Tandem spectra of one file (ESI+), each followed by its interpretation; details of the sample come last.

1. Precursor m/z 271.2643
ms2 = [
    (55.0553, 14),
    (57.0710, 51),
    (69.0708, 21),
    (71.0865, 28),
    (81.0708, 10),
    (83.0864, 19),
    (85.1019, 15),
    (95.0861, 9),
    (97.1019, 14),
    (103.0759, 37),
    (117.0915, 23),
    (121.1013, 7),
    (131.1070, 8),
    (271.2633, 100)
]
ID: C17H35O2+; most likely C17H34O2 as [M+H]+. No structure assigned. Class: Fatty Acyls. Confidence 0.98. Retention 38.4 min.
Ranked candidates for C17H34O2 [M+H]+: Methyl hexadecanoate, CCCCCCCCCCCCCCCC(=O)OC, p=0.38; none of these, p=0.62
Peak assignments: 55.0553 C4H7+; 57.0710 C4H9+; 69.0708 C5H9+; 71.0865 C5H11+; 81.0708 C6H9+ loss of C11H26O2; 83.0864 C6H11+ loss of C11H24O2; 85.1019 C6H13+ loss of C11H22O2; 95.0861 C7H11+ loss of C10H24O2; 97.1019 C7H13+ loss of C10H22O2; 103.0759 C5H11O2+ loss of C12H24; 117.0915 C6H13O2+ loss of C11H22; 121.1013 C9H13+ loss of C8H22O2; 131.1070 C7H15O2+ loss of C10H20; 271.2633 C17H35O2+ precursor

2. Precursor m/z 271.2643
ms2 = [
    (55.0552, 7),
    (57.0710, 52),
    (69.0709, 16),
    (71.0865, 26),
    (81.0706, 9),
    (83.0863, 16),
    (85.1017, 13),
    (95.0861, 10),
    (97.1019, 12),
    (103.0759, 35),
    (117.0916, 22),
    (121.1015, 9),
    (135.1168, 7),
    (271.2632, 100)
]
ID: C17H35O2+; most likely C17H34O2 as [M+H]+. No structure assigned. Class: Fatty Acyls. Confidence 0.99. Retention 38.1 min.
Ranked candidates for C17H34O2 [M+H]+: Methyl hexadecanoate, CCCCCCCCCCCCCCCC(=O)OC, p=0.38; none of these, p=0.62
Peak assignments: 55.0552 C4H7+; 57.0710 C4H9+; 69.0709 C5H9+; 71.0865 C5H11+; 81.0706 C6H9+ loss of C11H26O2; 83.0863 C6H11+ loss of C11H24O2; 85.1017 C6H13+ loss of C11H22O2; 95.0861 C7H11+ loss of C10H24O2; 97.1019 C7H13+ loss of C10H22O2; 103.0759 C5H11O2+ loss of C12H24; 117.0916 C6H13O2+ loss of C11H22; 121.1015 C9H13+ loss of C8H22O2; 135.1168 C10H15+ loss of C7H20O2; 271.2632 C17H35O2+ precursor

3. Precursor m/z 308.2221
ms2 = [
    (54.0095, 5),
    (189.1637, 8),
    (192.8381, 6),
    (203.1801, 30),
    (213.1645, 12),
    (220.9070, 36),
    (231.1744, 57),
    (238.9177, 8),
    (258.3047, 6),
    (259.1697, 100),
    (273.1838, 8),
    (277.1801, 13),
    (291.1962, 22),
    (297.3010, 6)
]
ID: Composition C18H30NO3+; not identified further. Confidence 0.98. Retention 38.9 min.
Peak assignments: 203.1801 C15H23+ loss of C3H7NO3; 213.1645 C16H21+ loss of C2H9NO3; 259.1697 C17H23O2+ loss of CH7NO; 291.1962 C18H27O3+ loss of NH3

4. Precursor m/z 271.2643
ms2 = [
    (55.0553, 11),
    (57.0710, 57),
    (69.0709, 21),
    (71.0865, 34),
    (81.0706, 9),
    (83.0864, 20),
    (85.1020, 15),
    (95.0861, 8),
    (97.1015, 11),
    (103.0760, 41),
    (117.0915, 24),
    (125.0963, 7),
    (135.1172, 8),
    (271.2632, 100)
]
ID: C17H35O2+; most likely C17H34O2 as [M+H]+. No structure assigned. Class: Fatty Acyls. Confidence 0.99. Retention 38.1 min.
Ranked candidates for C17H34O2 [M+H]+: Methyl hexadecanoate, CCCCCCCCCCCCCCCC(=O)OC, p=0.38; none of these, p=0.62
Peak assignments: 55.0553 C4H7+; 57.0710 C4H9+; 69.0709 C5H9+; 71.0865 C5H11+; 81.0706 C6H9+ loss of C11H26O2; 83.0864 C6H11+ loss of C11H24O2; 85.1020 C6H13+ loss of C11H22O2; 95.0861 C7H11+ loss of C10H24O2; 97.1015 C7H13+ loss of C10H22O2; 103.0760 C5H11O2+ loss of C12H24; 117.0915 C6H13O2+ loss of C11H22; 125.0963 C8H13O+ loss of C9H22O; 135.1172 C10H15+ loss of C7H20O2; 271.2632 C17H35O2+ precursor

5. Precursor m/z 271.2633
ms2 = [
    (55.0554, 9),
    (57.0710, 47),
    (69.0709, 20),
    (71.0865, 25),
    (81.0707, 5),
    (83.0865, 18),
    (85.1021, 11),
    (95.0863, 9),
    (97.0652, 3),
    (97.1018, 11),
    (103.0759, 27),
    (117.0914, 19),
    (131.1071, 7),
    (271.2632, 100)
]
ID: C17H35O2+; most likely C17H34O2 as [M+H]+. No structure assigned. Class: Fatty Acyls. Confidence 0.99. Retention 38.9 min.
Ranked candidates for C17H34O2 [M+H]+: Methyl hexadecanoate, CCCCCCCCCCCCCCCC(=O)OC, p=0.38; none of these, p=0.62
Peak assignments: 55.0554 C4H7+; 57.0710 C4H9+; 69.0709 C5H9+; 71.0865 C5H11+; 81.0707 C6H9+ loss of C11H26O2; 83.0865 C6H11+ loss of C11H24O2; 85.1021 C6H13+ loss of C11H22O2; 95.0863 C7H11+ loss of C10H24O2; 97.0652 C6H9O+ loss of C11H26O; 97.1018 C7H13+ loss of C10H22O2; 103.0759 C5H11O2+ loss of C12H24; 117.0914 C6H13O2+ loss of C11H22; 131.1071 C7H15O2+ loss of C10H20; 271.2632 C17H35O2+ precursor

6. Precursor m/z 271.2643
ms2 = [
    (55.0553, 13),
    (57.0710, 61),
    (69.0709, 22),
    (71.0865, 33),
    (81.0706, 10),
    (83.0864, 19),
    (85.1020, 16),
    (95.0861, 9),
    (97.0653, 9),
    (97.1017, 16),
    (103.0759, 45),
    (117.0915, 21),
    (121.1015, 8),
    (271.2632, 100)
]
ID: C17H35O2+; most likely C17H34O2 as [M+H]+. No structure assigned. Class: Fatty Acyls. Confidence 0.99. Retention 38.2 min.
Ranked candidates for C17H34O2 [M+H]+: Methyl hexadecanoate, CCCCCCCCCCCCCCCC(=O)OC, p=0.38; none of these, p=0.62
Peak assignments: 55.0553 C4H7+; 57.0710 C4H9+; 69.0709 C5H9+; 71.0865 C5H11+; 81.0706 C6H9+ loss of C11H26O2; 83.0864 C6H11+ loss of C11H24O2; 85.1020 C6H13+ loss of C11H22O2; 95.0861 C7H11+ loss of C10H24O2; 97.0653 C6H9O+ loss of C11H26O; 97.1017 C7H13+ loss of C10H22O2; 103.0759 C5H11O2+ loss of C12H24; 117.0915 C6H13O2+ loss of C11H22; 121.1015 C9H13+ loss of C8H22O2; 271.2632 C17H35O2+ precursor

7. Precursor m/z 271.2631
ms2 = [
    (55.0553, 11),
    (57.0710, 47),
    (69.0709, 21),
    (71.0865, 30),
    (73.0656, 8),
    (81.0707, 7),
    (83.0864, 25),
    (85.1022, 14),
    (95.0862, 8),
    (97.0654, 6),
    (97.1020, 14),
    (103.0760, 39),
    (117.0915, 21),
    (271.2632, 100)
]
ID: C17H35O2+; most likely C17H34O2 as [M+H]+. No structure assigned. Class: Fatty Acyls. Confidence 0.99. Retention 38.9 min.
Ranked candidates for C17H34O2 [M+H]+: Methyl hexadecanoate, CCCCCCCCCCCCCCCC(=O)OC, p=0.38; none of these, p=0.62
Peak assignments: 55.0553 C4H7+; 57.0710 C4H9+; 69.0709 C5H9+; 71.0865 C5H11+; 73.0656 C4H9O+ loss of C13H26O; 81.0707 C6H9+ loss of C11H26O2; 83.0864 C6H11+ loss of C11H24O2; 85.1022 C6H13+ loss of C11H22O2; 95.0862 C7H11+ loss of C10H24O2; 97.0654 C6H9O+ loss of C11H26O; 97.1020 C7H13+ loss of C10H22O2; 103.0760 C5H11O2+ loss of C12H24; 117.0915 C6H13O2+ loss of C11H22; 271.2632 C17H35O2+ precursor

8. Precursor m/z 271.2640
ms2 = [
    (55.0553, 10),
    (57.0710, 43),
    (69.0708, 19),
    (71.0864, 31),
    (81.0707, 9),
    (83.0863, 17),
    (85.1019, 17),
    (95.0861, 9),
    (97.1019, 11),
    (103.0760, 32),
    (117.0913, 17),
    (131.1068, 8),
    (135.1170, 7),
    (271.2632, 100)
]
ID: C17H35O2+; most likely C17H34O2 as [M+H]+. No structure assigned. Class: Fatty Acyls. Confidence 0.99. Retention 38.7 min.
Ranked candidates for C17H34O2 [M+H]+: Methyl hexadecanoate, CCCCCCCCCCCCCCCC(=O)OC, p=0.38; none of these, p=0.62
Peak assignments: 55.0553 C4H7+; 57.0710 C4H9+; 69.0708 C5H9+; 71.0864 C5H11+; 81.0707 C6H9+ loss of C11H26O2; 83.0863 C6H11+ loss of C11H24O2; 85.1019 C6H13+ loss of C11H22O2; 95.0861 C7H11+ loss of C10H24O2; 97.1019 C7H13+ loss of C10H22O2; 103.0760 C5H11O2+ loss of C12H24; 117.0913 C6H13O2+ loss of C11H22; 131.1068 C7H15O2+ loss of C10H20; 135.1170 C10H15+ loss of C7H20O2; 271.2632 C17H35O2+ precursor

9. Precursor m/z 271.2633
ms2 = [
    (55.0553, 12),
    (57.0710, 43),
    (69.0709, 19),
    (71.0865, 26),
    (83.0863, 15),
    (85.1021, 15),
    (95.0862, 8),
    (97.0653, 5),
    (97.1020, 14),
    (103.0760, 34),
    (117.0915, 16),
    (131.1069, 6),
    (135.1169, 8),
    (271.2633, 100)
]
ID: C17H35O2+; most likely C17H34O2 as [M+H]+. No structure assigned. Class: Fatty Acyls. Confidence 0.99. Retention 38.8 min.
Ranked candidates for C17H34O2 [M+H]+: Methyl hexadecanoate, CCCCCCCCCCCCCCCC(=O)OC, p=0.38; none of these, p=0.62
Peak assignments: 55.0553 C4H7+; 57.0710 C4H9+; 69.0709 C5H9+; 71.0865 C5H11+; 83.0863 C6H11+ loss of C11H24O2; 85.1021 C6H13+ loss of C11H22O2; 95.0862 C7H11+ loss of C10H24O2; 97.0653 C6H9O+ loss of C11H26O; 97.1020 C7H13+ loss of C10H22O2; 103.0760 C5H11O2+ loss of C12H24; 117.0915 C6H13O2+ loss of C11H22; 131.1069 C7H15O2+ loss of C10H20; 135.1169 C10H15+ loss of C7H20O2; 271.2633 C17H35O2+ precursor

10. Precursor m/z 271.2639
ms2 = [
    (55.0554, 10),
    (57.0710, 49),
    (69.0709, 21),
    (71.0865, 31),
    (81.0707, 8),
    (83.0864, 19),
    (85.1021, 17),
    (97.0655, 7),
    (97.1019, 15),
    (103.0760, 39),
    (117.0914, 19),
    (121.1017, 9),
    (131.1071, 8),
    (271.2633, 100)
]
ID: C17H35O2+; most likely C17H34O2 as [M+H]+. No structure assigned. Class: Fatty Acyls. Confidence 0.99. Retention 38.8 min.
Ranked candidates for C17H34O2 [M+H]+: Methyl hexadecanoate, CCCCCCCCCCCCCCCC(=O)OC, p=0.38; none of these, p=0.62
Peak assignments: 55.0554 C4H7+; 57.0710 C4H9+; 69.0709 C5H9+; 71.0865 C5H11+; 81.0707 C6H9+ loss of C11H26O2; 83.0864 C6H11+ loss of C11H24O2; 85.1021 C6H13+ loss of C11H22O2; 97.0655 C6H9O+ loss of C11H26O; 97.1019 C7H13+ loss of C10H22O2; 103.0760 C5H11O2+ loss of C12H24; 117.0914 C6H13O2+ loss of C11H22; 121.1017 C9H13+ loss of C8H22O2; 131.1071 C7H15O2+ loss of C10H20; 271.2633 C17H35O2+ precursor

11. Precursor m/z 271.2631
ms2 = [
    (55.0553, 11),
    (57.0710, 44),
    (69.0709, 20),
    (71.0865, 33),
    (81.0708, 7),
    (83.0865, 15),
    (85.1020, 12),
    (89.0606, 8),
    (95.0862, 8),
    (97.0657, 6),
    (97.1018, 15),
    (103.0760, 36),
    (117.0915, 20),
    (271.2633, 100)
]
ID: C17H35O2+; most likely C17H34O2 as [M+H]+. No structure assigned. Class: Fatty Acyls. Confidence 0.99. Retention 39.0 min.
Ranked candidates for C17H34O2 [M+H]+: Methyl hexadecanoate, CCCCCCCCCCCCCCCC(=O)OC, p=0.38; none of these, p=0.62
Peak assignments: 55.0553 C4H7+; 57.0710 C4H9+; 69.0709 C5H9+; 71.0865 C5H11+; 81.0708 C6H9+ loss of C11H26O2; 83.0865 C6H11+ loss of C11H24O2; 85.1020 C6H13+ loss of C11H22O2; 95.0862 C7H11+ loss of C10H24O2; 97.0657 C6H9O+ loss of C11H26O; 97.1018 C7H13+ loss of C10H22O2; 103.0760 C5H11O2+ loss of C12H24; 117.0915 C6H13O2+ loss of C11H22; 271.2633 C17H35O2+ precursor

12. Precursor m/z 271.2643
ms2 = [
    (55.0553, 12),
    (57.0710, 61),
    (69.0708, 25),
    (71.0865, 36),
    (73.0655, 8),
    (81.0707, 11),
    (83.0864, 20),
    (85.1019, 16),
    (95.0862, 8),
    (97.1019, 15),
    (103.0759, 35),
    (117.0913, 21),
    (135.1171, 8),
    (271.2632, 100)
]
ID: C17H35O2+; most likely C17H34O2 as [M+H]+. No structure assigned. Class: Fatty Acyls. Confidence 0.99. Retention 38.4 min.
Ranked candidates for C17H34O2 [M+H]+: Methyl hexadecanoate, CCCCCCCCCCCCCCCC(=O)OC, p=0.38; none of these, p=0.62
Peak assignments: 55.0553 C4H7+; 57.0710 C4H9+; 69.0708 C5H9+; 71.0865 C5H11+; 73.0655 C4H9O+ loss of C13H26O; 81.0707 C6H9+ loss of C11H26O2; 83.0864 C6H11+ loss of C11H24O2; 85.1019 C6H13+ loss of C11H22O2; 95.0862 C7H11+ loss of C10H24O2; 97.1019 C7H13+ loss of C10H22O2; 103.0759 C5H11O2+ loss of C12H24; 117.0913 C6H13O2+ loss of C11H22; 135.1171 C10H15+ loss of C7H20O2; 271.2632 C17H35O2+ precursor

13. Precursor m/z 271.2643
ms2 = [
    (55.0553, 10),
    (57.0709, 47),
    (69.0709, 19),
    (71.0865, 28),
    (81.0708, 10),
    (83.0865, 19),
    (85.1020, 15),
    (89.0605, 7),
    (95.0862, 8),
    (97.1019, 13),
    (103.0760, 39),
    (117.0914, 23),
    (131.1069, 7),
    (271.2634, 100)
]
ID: C17H35O2+; most likely C17H34O2 as [M+H]+. No structure assigned. Class: Fatty Acyls. Confidence 0.99. Retention 38.4 min.
Ranked candidates for C17H34O2 [M+H]+: Methyl hexadecanoate, CCCCCCCCCCCCCCCC(=O)OC, p=0.38; none of these, p=0.62
Peak assignments: 55.0553 C4H7+; 57.0709 C4H9+; 69.0709 C5H9+; 71.0865 C5H11+; 81.0708 C6H9+ loss of C11H26O2; 83.0865 C6H11+ loss of C11H24O2; 85.1020 C6H13+ loss of C11H22O2; 95.0862 C7H11+ loss of C10H24O2; 97.1019 C7H13+ loss of C10H22O2; 103.0760 C5H11O2+ loss of C12H24; 117.0914 C6H13O2+ loss of C11H22; 131.1069 C7H15O2+ loss of C10H20; 271.2634 C17H35O2+ precursor

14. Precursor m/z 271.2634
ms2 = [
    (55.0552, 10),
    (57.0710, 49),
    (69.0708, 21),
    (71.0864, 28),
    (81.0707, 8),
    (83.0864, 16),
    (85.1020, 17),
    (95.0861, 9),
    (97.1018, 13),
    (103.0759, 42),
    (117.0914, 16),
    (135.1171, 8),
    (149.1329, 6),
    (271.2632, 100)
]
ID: C17H35O2+; most likely C17H34O2 as [M+H]+. No structure assigned. Class: Fatty Acyls. Confidence 0.99. Retention 38.8 min.
Ranked candidates for C17H34O2 [M+H]+: Methyl hexadecanoate, CCCCCCCCCCCCCCCC(=O)OC, p=0.38; none of these, p=0.62
Peak assignments: 55.0552 C4H7+; 57.0710 C4H9+; 69.0708 C5H9+; 71.0864 C5H11+; 81.0707 C6H9+ loss of C11H26O2; 83.0864 C6H11+ loss of C11H24O2; 85.1020 C6H13+ loss of C11H22O2; 95.0861 C7H11+ loss of C10H24O2; 97.1018 C7H13+ loss of C10H22O2; 103.0759 C5H11O2+ loss of C12H24; 117.0914 C6H13O2+ loss of C11H22; 135.1171 C10H15+ loss of C7H20O2; 149.1329 C11H17+ loss of C6H18O2; 271.2632 C17H35O2+ precursor

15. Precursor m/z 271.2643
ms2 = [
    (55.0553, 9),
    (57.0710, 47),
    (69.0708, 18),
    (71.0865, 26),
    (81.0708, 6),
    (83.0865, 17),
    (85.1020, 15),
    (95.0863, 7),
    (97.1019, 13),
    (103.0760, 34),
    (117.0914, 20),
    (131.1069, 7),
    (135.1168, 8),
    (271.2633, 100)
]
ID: C17H35O2+; most likely C17H34O2 as [M+H]+. No structure assigned. Class: Fatty Acyls. Confidence 0.99. Retention 38.2 min.
Ranked candidates for C17H34O2 [M+H]+: Methyl hexadecanoate, CCCCCCCCCCCCCCCC(=O)OC, p=0.38; none of these, p=0.62
Peak assignments: 55.0553 C4H7+; 57.0710 C4H9+; 69.0708 C5H9+; 71.0865 C5H11+; 81.0708 C6H9+ loss of C11H26O2; 83.0865 C6H11+ loss of C11H24O2; 85.1020 C6H13+ loss of C11H22O2; 95.0863 C7H11+ loss of C10H24O2; 97.1019 C7H13+ loss of C10H22O2; 103.0760 C5H11O2+ loss of C12H24; 117.0914 C6H13O2+ loss of C11H22; 131.1069 C7H15O2+ loss of C10H20; 135.1168 C10H15+ loss of C7H20O2; 271.2633 C17H35O2+ precursor

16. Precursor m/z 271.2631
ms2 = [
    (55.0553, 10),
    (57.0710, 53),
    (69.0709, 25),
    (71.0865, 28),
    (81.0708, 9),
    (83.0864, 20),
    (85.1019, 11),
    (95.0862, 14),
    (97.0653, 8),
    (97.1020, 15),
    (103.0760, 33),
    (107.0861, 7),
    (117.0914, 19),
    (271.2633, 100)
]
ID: C17H35O2+; most likely C17H34O2 as [M+H]+. No structure assigned. Class: Fatty Acyls. Confidence 0.99. Retention 38.9 min.
Ranked candidates for C17H34O2 [M+H]+: Methyl hexadecanoate, CCCCCCCCCCCCCCCC(=O)OC, p=0.38; none of these, p=0.62
Peak assignments: 55.0553 C4H7+; 57.0710 C4H9+; 69.0709 C5H9+; 71.0865 C5H11+; 81.0708 C6H9+ loss of C11H26O2; 83.0864 C6H11+ loss of C11H24O2; 85.1019 C6H13+ loss of C11H22O2; 95.0862 C7H11+ loss of C10H24O2; 97.0653 C6H9O+ loss of C11H26O; 97.1020 C7H13+ loss of C10H22O2; 103.0760 C5H11O2+ loss of C12H24; 107.0861 C8H11+ loss of C9H24O2; 117.0914 C6H13O2+ loss of C11H22; 271.2633 C17H35O2+ precursor

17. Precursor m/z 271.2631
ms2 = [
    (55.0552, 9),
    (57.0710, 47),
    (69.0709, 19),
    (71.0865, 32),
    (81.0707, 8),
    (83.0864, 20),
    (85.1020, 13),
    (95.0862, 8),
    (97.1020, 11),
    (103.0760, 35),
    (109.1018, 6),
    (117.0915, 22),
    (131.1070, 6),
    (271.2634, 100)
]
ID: C17H35O2+; most likely C17H34O2 as [M+H]+. No structure assigned. Class: Fatty Acyls. Confidence 0.99. Retention 39.0 min.
Ranked candidates for C17H34O2 [M+H]+: Methyl hexadecanoate, CCCCCCCCCCCCCCCC(=O)OC, p=0.38; none of these, p=0.62
Peak assignments: 55.0552 C4H7+; 57.0710 C4H9+; 69.0709 C5H9+; 71.0865 C5H11+; 81.0707 C6H9+ loss of C11H26O2; 83.0864 C6H11+ loss of C11H24O2; 85.1020 C6H13+ loss of C11H22O2; 95.0862 C7H11+ loss of C10H24O2; 97.1020 C7H13+ loss of C10H22O2; 103.0760 C5H11O2+ loss of C12H24; 109.1018 C8H13+ loss of C9H22O2; 117.0915 C6H13O2+ loss of C11H22; 131.1070 C7H15O2+ loss of C10H20; 271.2634 C17H35O2+ precursor

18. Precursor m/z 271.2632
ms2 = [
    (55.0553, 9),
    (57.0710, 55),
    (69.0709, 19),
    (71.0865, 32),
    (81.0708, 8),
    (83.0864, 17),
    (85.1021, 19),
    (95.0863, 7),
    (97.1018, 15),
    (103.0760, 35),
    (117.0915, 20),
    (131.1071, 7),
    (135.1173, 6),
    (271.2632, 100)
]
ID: C17H35O2+; most likely C17H34O2 as [M+H]+. No structure assigned. Class: Fatty Acyls. Confidence 0.99. Retention 38.9 min.
Ranked candidates for C17H34O2 [M+H]+: Methyl hexadecanoate, CCCCCCCCCCCCCCCC(=O)OC, p=0.38; none of these, p=0.62
Peak assignments: 55.0553 C4H7+; 57.0710 C4H9+; 69.0709 C5H9+; 71.0865 C5H11+; 81.0708 C6H9+ loss of C11H26O2; 83.0864 C6H11+ loss of C11H24O2; 85.1021 C6H13+ loss of C11H22O2; 95.0863 C7H11+ loss of C10H24O2; 97.1018 C7H13+ loss of C10H22O2; 103.0760 C5H11O2+ loss of C12H24; 117.0915 C6H13O2+ loss of C11H22; 131.1071 C7H15O2+ loss of C10H20; 135.1173 C10H15+ loss of C7H20O2; 271.2632 C17H35O2+ precursor

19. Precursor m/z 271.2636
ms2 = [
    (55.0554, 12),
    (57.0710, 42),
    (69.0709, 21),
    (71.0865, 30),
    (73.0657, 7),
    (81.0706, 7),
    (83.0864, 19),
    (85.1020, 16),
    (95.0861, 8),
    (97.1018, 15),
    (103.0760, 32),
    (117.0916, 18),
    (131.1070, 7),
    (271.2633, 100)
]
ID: C17H35O2+; most likely C17H34O2 as [M+H]+. No structure assigned. Class: Fatty Acyls. Confidence 0.99. Retention 38.8 min.
Ranked candidates for C17H34O2 [M+H]+: Methyl hexadecanoate, CCCCCCCCCCCCCCCC(=O)OC, p=0.38; none of these, p=0.62
Peak assignments: 55.0554 C4H7+; 57.0710 C4H9+; 69.0709 C5H9+; 71.0865 C5H11+; 73.0657 C4H9O+ loss of C13H26O; 81.0706 C6H9+ loss of C11H26O2; 83.0864 C6H11+ loss of C11H24O2; 85.1020 C6H13+ loss of C11H22O2; 95.0861 C7H11+ loss of C10H24O2; 97.1018 C7H13+ loss of C10H22O2; 103.0760 C5H11O2+ loss of C12H24; 117.0916 C6H13O2+ loss of C11H22; 131.1070 C7H15O2+ loss of C10H20; 271.2633 C17H35O2+ precursor

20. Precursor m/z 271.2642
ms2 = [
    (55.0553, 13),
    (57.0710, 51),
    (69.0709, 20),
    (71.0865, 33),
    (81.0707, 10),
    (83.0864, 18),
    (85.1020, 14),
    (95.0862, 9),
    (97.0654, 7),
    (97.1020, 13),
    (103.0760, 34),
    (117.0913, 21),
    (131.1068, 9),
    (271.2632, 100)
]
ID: C17H35O2+; most likely C17H34O2 as [M+H]+. No structure assigned. Class: Fatty Acyls. Confidence 0.99. Retention 38.6 min.
Ranked candidates for C17H34O2 [M+H]+: Methyl hexadecanoate, CCCCCCCCCCCCCCCC(=O)OC, p=0.38; none of these, p=0.62
Peak assignments: 55.0553 C4H7+; 57.0710 C4H9+; 69.0709 C5H9+; 71.0865 C5H11+; 81.0707 C6H9+ loss of C11H26O2; 83.0864 C6H11+ loss of C11H24O2; 85.1020 C6H13+ loss of C11H22O2; 95.0862 C7H11+ loss of C10H24O2; 97.0654 C6H9O+ loss of C11H26O; 97.1020 C7H13+ loss of C10H22O2; 103.0760 C5H11O2+ loss of C12H24; 117.0913 C6H13O2+ loss of C11H22; 131.1068 C7H15O2+ loss of C10H20; 271.2632 C17H35O2+ precursor

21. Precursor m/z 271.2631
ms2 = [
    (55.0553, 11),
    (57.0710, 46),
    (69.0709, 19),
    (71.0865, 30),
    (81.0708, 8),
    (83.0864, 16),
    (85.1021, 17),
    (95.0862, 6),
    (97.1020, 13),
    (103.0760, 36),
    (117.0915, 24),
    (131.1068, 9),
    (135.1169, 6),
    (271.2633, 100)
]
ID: C17H35O2+; most likely C17H34O2 as [M+H]+. No structure assigned. Class: Fatty Acyls. Confidence 0.99. Retention 39.0 min.
Ranked candidates for C17H34O2 [M+H]+: Methyl hexadecanoate, CCCCCCCCCCCCCCCC(=O)OC, p=0.38; none of these, p=0.62
Peak assignments: 55.0553 C4H7+; 57.0710 C4H9+; 69.0709 C5H9+; 71.0865 C5H11+; 81.0708 C6H9+ loss of C11H26O2; 83.0864 C6H11+ loss of C11H24O2; 85.1021 C6H13+ loss of C11H22O2; 95.0862 C7H11+ loss of C10H24O2; 97.1020 C7H13+ loss of C10H22O2; 103.0760 C5H11O2+ loss of C12H24; 117.0915 C6H13O2+ loss of C11H22; 131.1068 C7H15O2+ loss of C10H20; 135.1169 C10H15+ loss of C7H20O2; 271.2633 C17H35O2+ precursor

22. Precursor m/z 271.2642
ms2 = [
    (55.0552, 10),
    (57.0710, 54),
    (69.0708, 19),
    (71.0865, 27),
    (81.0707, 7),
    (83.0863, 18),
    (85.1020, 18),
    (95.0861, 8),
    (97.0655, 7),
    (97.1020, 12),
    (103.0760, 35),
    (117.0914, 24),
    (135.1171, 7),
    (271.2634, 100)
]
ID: C17H35O2+; most likely C17H34O2 as [M+H]+. No structure assigned. Class: Fatty Acyls. Confidence 0.99. Retention 38.6 min.
Ranked candidates for C17H34O2 [M+H]+: Methyl hexadecanoate, CCCCCCCCCCCCCCCC(=O)OC, p=0.38; none of these, p=0.62
Peak assignments: 55.0552 C4H7+; 57.0710 C4H9+; 69.0708 C5H9+; 71.0865 C5H11+; 81.0707 C6H9+ loss of C11H26O2; 83.0863 C6H11+ loss of C11H24O2; 85.1020 C6H13+ loss of C11H22O2; 95.0861 C7H11+ loss of C10H24O2; 97.0655 C6H9O+ loss of C11H26O; 97.1020 C7H13+ loss of C10H22O2; 103.0760 C5H11O2+ loss of C12H24; 117.0914 C6H13O2+ loss of C11H22; 135.1171 C10H15+ loss of C7H20O2; 271.2634 C17H35O2+ precursor

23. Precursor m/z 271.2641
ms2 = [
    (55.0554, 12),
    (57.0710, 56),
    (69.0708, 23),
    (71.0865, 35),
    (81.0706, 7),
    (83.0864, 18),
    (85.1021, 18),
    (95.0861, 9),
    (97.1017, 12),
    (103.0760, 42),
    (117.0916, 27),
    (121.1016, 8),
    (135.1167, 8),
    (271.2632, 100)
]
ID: C17H35O2+; most likely C17H34O2 as [M+H]+. No structure assigned. Class: Fatty Acyls. Confidence 0.99. Retention 38.6 min.
Ranked candidates for C17H34O2 [M+H]+: Methyl hexadecanoate, CCCCCCCCCCCCCCCC(=O)OC, p=0.38; none of these, p=0.62
Peak assignments: 55.0554 C4H7+; 57.0710 C4H9+; 69.0708 C5H9+; 71.0865 C5H11+; 81.0706 C6H9+ loss of C11H26O2; 83.0864 C6H11+ loss of C11H24O2; 85.1021 C6H13+ loss of C11H22O2; 95.0861 C7H11+ loss of C10H24O2; 97.1017 C7H13+ loss of C10H22O2; 103.0760 C5H11O2+ loss of C12H24; 117.0916 C6H13O2+ loss of C11H22; 121.1016 C9H13+ loss of C8H22O2; 135.1167 C10H15+ loss of C7H20O2; 271.2632 C17H35O2+ precursor

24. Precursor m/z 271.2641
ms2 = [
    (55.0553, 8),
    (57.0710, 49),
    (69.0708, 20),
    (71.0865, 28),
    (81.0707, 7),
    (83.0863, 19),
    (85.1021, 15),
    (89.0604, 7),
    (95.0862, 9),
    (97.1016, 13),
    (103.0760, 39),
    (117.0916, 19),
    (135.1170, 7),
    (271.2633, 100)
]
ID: C17H35O2+; most likely C17H34O2 as [M+H]+. No structure assigned. Class: Fatty Acyls. Confidence 0.99. Retention 38.6 min.
Ranked candidates for C17H34O2 [M+H]+: Methyl hexadecanoate, CCCCCCCCCCCCCCCC(=O)OC, p=0.38; none of these, p=0.62
Peak assignments: 55.0553 C4H7+; 57.0710 C4H9+; 69.0708 C5H9+; 71.0865 C5H11+; 81.0707 C6H9+ loss of C11H26O2; 83.0863 C6H11+ loss of C11H24O2; 85.1021 C6H13+ loss of C11H22O2; 95.0862 C7H11+ loss of C10H24O2; 97.1016 C7H13+ loss of C10H22O2; 103.0760 C5H11O2+ loss of C12H24; 117.0916 C6H13O2+ loss of C11H22; 135.1170 C10H15+ loss of C7H20O2; 271.2633 C17H35O2+ precursor

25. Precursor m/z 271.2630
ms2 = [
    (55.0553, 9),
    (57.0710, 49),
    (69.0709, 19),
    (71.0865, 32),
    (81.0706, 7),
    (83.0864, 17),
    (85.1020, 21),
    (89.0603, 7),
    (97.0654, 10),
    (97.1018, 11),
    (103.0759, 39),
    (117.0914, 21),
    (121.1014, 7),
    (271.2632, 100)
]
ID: C17H35O2+; most likely C17H34O2 as [M+H]+. No structure assigned. Class: Fatty Acyls. Confidence 0.99. Retention 39.0 min.
Ranked candidates for C17H34O2 [M+H]+: Methyl hexadecanoate, CCCCCCCCCCCCCCCC(=O)OC, p=0.38; none of these, p=0.62
Peak assignments: 55.0553 C4H7+; 57.0710 C4H9+; 69.0709 C5H9+; 71.0865 C5H11+; 81.0706 C6H9+ loss of C11H26O2; 83.0864 C6H11+ loss of C11H24O2; 85.1020 C6H13+ loss of C11H22O2; 97.0654 C6H9O+ loss of C11H26O; 97.1018 C7H13+ loss of C10H22O2; 103.0759 C5H11O2+ loss of C12H24; 117.0914 C6H13O2+ loss of C11H22; 121.1014 C9H13+ loss of C8H22O2; 271.2632 C17H35O2+ precursor

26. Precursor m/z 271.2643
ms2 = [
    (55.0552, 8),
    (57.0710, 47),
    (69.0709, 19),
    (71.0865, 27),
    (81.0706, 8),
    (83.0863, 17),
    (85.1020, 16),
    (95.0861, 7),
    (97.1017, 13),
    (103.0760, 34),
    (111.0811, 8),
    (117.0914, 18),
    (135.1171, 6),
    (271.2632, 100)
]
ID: C17H35O2+; most likely C17H34O2 as [M+H]+. No structure assigned. Class: Fatty Acyls. Confidence 0.98. Retention 38.3 min.
Ranked candidates for C17H34O2 [M+H]+: Methyl hexadecanoate, CCCCCCCCCCCCCCCC(=O)OC, p=0.38; none of these, p=0.62
Peak assignments: 55.0552 C4H7+; 57.0710 C4H9+; 69.0709 C5H9+; 71.0865 C5H11+; 81.0706 C6H9+ loss of C11H26O2; 83.0863 C6H11+ loss of C11H24O2; 85.1020 C6H13+ loss of C11H22O2; 95.0861 C7H11+ loss of C10H24O2; 97.1017 C7H13+ loss of C10H22O2; 103.0760 C5H11O2+ loss of C12H24; 111.0811 C7H11O+ loss of C10H24O; 117.0914 C6H13O2+ loss of C11H22; 135.1171 C10H15+ loss of C7H20O2; 271.2632 C17H35O2+ precursor

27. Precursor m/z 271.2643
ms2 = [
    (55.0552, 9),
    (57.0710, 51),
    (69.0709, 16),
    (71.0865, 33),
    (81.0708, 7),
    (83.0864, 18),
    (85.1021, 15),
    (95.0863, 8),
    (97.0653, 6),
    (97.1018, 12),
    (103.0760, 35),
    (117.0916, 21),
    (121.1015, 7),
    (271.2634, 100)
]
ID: C17H35O2+; most likely C17H34O2 as [M+H]+. No structure assigned. Class: Fatty Acyls. Confidence 0.99. Retention 38.2 min.
Ranked candidates for C17H34O2 [M+H]+: Methyl hexadecanoate, CCCCCCCCCCCCCCCC(=O)OC, p=0.38; none of these, p=0.62
Peak assignments: 55.0552 C4H7+; 57.0710 C4H9+; 69.0709 C5H9+; 71.0865 C5H11+; 81.0708 C6H9+ loss of C11H26O2; 83.0864 C6H11+ loss of C11H24O2; 85.1021 C6H13+ loss of C11H22O2; 95.0863 C7H11+ loss of C10H24O2; 97.0653 C6H9O+ loss of C11H26O; 97.1018 C7H13+ loss of C10H22O2; 103.0760 C5H11O2+ loss of C12H24; 117.0916 C6H13O2+ loss of C11H22; 121.1015 C9H13+ loss of C8H22O2; 271.2634 C17H35O2+ precursor

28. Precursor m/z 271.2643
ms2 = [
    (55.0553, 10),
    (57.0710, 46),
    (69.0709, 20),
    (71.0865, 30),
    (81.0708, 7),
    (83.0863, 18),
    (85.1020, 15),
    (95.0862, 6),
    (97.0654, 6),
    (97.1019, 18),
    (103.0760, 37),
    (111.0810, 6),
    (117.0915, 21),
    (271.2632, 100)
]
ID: C17H35O2+; most likely C17H34O2 as [M+H]+. No structure assigned. Class: Fatty Acyls. Confidence 0.99. Retention 38.3 min.
Ranked candidates for C17H34O2 [M+H]+: Methyl hexadecanoate, CCCCCCCCCCCCCCCC(=O)OC, p=0.38; none of these, p=0.62
Peak assignments: 55.0553 C4H7+; 57.0710 C4H9+; 69.0709 C5H9+; 71.0865 C5H11+; 81.0708 C6H9+ loss of C11H26O2; 83.0863 C6H11+ loss of C11H24O2; 85.1020 C6H13+ loss of C11H22O2; 95.0862 C7H11+ loss of C10H24O2; 97.0654 C6H9O+ loss of C11H26O; 97.1019 C7H13+ loss of C10H22O2; 103.0760 C5H11O2+ loss of C12H24; 111.0810 C7H11O+ loss of C10H24O; 117.0915 C6H13O2+ loss of C11H22; 271.2632 C17H35O2+ precursor

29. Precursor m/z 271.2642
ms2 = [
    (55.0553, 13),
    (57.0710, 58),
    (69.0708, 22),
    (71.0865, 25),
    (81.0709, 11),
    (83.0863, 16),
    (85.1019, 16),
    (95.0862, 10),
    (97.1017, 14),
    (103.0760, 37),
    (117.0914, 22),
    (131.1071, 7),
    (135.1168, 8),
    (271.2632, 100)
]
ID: C17H35O2+; most likely C17H34O2 as [M+H]+. No structure assigned. Class: Fatty Acyls. Confidence 0.99. Retention 38.5 min.
Ranked candidates for C17H34O2 [M+H]+: Methyl hexadecanoate, CCCCCCCCCCCCCCCC(=O)OC, p=0.38; none of these, p=0.62
Peak assignments: 55.0553 C4H7+; 57.0710 C4H9+; 69.0708 C5H9+; 71.0865 C5H11+; 81.0709 C6H9+ loss of C11H26O2; 83.0863 C6H11+ loss of C11H24O2; 85.1019 C6H13+ loss of C11H22O2; 95.0862 C7H11+ loss of C10H24O2; 97.1017 C7H13+ loss of C10H22O2; 103.0760 C5H11O2+ loss of C12H24; 117.0914 C6H13O2+ loss of C11H22; 131.1071 C7H15O2+ loss of C10H20; 135.1168 C10H15+ loss of C7H20O2; 271.2632 C17H35O2+ precursor

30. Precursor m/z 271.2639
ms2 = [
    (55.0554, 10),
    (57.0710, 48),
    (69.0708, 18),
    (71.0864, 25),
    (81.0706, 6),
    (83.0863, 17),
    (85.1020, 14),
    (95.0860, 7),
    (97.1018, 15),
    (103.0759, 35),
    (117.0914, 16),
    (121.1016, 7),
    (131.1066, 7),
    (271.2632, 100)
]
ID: C17H35O2+; most likely C17H34O2 as [M+H]+. No structure assigned. Class: Fatty Acyls. Confidence 0.99. Retention 38.7 min.
Ranked candidates for C17H34O2 [M+H]+: Methyl hexadecanoate, CCCCCCCCCCCCCCCC(=O)OC, p=0.38; none of these, p=0.62
Peak assignments: 55.0554 C4H7+; 57.0710 C4H9+; 69.0708 C5H9+; 71.0864 C5H11+; 81.0706 C6H9+ loss of C11H26O2; 83.0863 C6H11+ loss of C11H24O2; 85.1020 C6H13+ loss of C11H22O2; 95.0860 C7H11+ loss of C10H24O2; 97.1018 C7H13+ loss of C10H22O2; 103.0759 C5H11O2+ loss of C12H24; 117.0914 C6H13O2+ loss of C11H22; 121.1016 C9H13+ loss of C8H22O2; 131.1066 C7H15O2+ loss of C10H20; 271.2632 C17H35O2+ precursor

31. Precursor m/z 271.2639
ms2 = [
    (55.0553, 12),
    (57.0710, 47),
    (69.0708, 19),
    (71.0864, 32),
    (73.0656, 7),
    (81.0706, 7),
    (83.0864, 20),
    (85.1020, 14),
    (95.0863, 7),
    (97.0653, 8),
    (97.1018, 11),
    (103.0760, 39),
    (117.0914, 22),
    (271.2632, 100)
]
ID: C17H35O2+; most likely C17H34O2 as [M+H]+. No structure assigned. Class: Fatty Acyls. Confidence 0.99. Retention 38.7 min.
Ranked candidates for C17H34O2 [M+H]+: Methyl hexadecanoate, CCCCCCCCCCCCCCCC(=O)OC, p=0.38; none of these, p=0.62
Peak assignments: 55.0553 C4H7+; 57.0710 C4H9+; 69.0708 C5H9+; 71.0864 C5H11+; 73.0656 C4H9O+ loss of C13H26O; 81.0706 C6H9+ loss of C11H26O2; 83.0864 C6H11+ loss of C11H24O2; 85.1020 C6H13+ loss of C11H22O2; 95.0863 C7H11+ loss of C10H24O2; 97.0653 C6H9O+ loss of C11H26O; 97.1018 C7H13+ loss of C10H22O2; 103.0760 C5H11O2+ loss of C12H24; 117.0914 C6H13O2+ loss of C11H22; 271.2632 C17H35O2+ precursor

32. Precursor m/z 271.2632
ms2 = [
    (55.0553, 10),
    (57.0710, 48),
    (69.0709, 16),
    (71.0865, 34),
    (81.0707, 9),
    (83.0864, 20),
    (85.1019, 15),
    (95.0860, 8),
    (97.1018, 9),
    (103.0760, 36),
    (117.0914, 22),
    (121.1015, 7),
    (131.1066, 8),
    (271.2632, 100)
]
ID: C17H35O2+; most likely C17H34O2 as [M+H]+. No structure assigned. Class: Fatty Acyls. Confidence 0.99. Retention 39.0 min.
Ranked candidates for C17H34O2 [M+H]+: Methyl hexadecanoate, CCCCCCCCCCCCCCCC(=O)OC, p=0.38; none of these, p=0.62
Peak assignments: 55.0553 C4H7+; 57.0710 C4H9+; 69.0709 C5H9+; 71.0865 C5H11+; 81.0707 C6H9+ loss of C11H26O2; 83.0864 C6H11+ loss of C11H24O2; 85.1019 C6H13+ loss of C11H22O2; 95.0860 C7H11+ loss of C10H24O2; 97.1018 C7H13+ loss of C10H22O2; 103.0760 C5H11O2+ loss of C12H24; 117.0914 C6H13O2+ loss of C11H22; 121.1015 C9H13+ loss of C8H22O2; 131.1066 C7H15O2+ loss of C10H20; 271.2632 C17H35O2+ precursor

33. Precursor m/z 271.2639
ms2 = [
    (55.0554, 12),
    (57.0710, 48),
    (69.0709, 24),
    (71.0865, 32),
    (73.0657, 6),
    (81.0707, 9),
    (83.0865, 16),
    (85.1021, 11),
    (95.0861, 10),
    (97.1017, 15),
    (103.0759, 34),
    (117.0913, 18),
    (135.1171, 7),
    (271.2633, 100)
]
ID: C17H35O2+; most likely C17H34O2 as [M+H]+. No structure assigned. Class: Fatty Acyls. Confidence 0.99. Retention 38.7 min.
Ranked candidates for C17H34O2 [M+H]+: Methyl hexadecanoate, CCCCCCCCCCCCCCCC(=O)OC, p=0.38; none of these, p=0.62
Peak assignments: 55.0554 C4H7+; 57.0710 C4H9+; 69.0709 C5H9+; 71.0865 C5H11+; 73.0657 C4H9O+ loss of C13H26O; 81.0707 C6H9+ loss of C11H26O2; 83.0865 C6H11+ loss of C11H24O2; 85.1021 C6H13+ loss of C11H22O2; 95.0861 C7H11+ loss of C10H24O2; 97.1017 C7H13+ loss of C10H22O2; 103.0759 C5H11O2+ loss of C12H24; 117.0913 C6H13O2+ loss of C11H22; 135.1171 C10H15+ loss of C7H20O2; 271.2633 C17H35O2+ precursor

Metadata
Organism: Streptomyces coelicolor
Acquired on: Diones UltiMate 3000
Preparation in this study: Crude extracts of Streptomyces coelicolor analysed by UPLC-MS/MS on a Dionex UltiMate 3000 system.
Data set: Streptomyces data August 2019
MassIVE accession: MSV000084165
